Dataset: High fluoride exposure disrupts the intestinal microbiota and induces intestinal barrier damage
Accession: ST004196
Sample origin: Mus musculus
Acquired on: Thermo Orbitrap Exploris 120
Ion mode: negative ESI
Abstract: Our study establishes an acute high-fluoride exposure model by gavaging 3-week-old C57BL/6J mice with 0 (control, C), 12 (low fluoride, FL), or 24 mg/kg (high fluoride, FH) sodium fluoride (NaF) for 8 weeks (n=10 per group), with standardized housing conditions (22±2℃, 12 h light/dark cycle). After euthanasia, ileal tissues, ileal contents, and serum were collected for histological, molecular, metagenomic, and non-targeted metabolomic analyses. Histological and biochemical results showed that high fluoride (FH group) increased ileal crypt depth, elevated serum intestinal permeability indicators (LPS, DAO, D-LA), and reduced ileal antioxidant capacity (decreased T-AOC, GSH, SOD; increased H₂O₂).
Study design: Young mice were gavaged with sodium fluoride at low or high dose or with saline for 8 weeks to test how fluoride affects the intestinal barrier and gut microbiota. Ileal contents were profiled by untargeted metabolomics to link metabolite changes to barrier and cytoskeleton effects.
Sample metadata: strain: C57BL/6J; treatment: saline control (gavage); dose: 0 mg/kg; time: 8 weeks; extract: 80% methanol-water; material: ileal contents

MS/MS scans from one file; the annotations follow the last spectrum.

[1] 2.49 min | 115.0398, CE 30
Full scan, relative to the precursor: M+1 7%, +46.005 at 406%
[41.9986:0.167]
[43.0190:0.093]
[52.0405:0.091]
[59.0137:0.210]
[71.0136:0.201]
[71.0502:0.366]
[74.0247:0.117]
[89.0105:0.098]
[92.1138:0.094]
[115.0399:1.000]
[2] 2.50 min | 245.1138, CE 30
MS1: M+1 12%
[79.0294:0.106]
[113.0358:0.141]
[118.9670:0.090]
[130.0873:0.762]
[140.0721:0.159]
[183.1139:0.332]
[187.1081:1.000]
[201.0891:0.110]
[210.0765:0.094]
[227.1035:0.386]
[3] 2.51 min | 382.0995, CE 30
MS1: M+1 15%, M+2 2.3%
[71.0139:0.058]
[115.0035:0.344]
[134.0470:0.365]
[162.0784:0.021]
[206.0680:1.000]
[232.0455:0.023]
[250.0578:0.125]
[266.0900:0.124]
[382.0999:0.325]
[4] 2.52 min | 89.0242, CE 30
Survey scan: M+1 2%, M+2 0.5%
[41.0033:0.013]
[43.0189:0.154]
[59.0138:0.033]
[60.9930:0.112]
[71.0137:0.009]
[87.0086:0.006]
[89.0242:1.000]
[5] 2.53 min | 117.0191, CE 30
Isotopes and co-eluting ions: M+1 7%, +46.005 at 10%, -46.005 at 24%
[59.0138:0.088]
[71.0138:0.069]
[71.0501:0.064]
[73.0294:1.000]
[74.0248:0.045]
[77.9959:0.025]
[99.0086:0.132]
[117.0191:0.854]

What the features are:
1 (115.0398): Ion C5H7O3-, likely [M-H]- of C5H8O3; structure open.
Possible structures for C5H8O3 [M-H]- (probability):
5-oxopentanoate, O=CCCCC(=O)O: 0.34
other: 0.66
2 (245.1138): Fragments: 187.1081 C8H15N2O3-, 130.0873 C6H12NO2-. Ion C10H17N2O5-, likely [M-H]- of C10H18N2O5; structure open. Class: Carboxylic acids and derivatives.
Possible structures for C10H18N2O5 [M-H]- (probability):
Asp-Ile, CCC(C)C(NC(=O)C(N)CC(=O)O)C(=O)O: 0.06
aspartylleucine, CC(C)CC(NC(=O)C(N)CC(=O)O)C(=O)O: 0.04
other: 0.90
3 (382.0995): Assigned ions: 250.0578 C9H8N5O4-, 206.0680 C8H8N5O2-, 134.0470 C5H4N5-, 115.0035 C4H3O4-. [M-H]- of S-N6-succinyladenosine (C14H17N5O8); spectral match. O=C(O)CC(Nc1ncnc2c1ncn2C1OC(CO)C(O)C1O)C(=O)O. Belongs to Nucleosides, nucleotides, and analogues > Purine nucleosides.
4 (89.0242): Composition C3H5O3-; not identified further. Possibly formed in the source.
5 (117.0191): Composition C4H5O4-; not identified further.
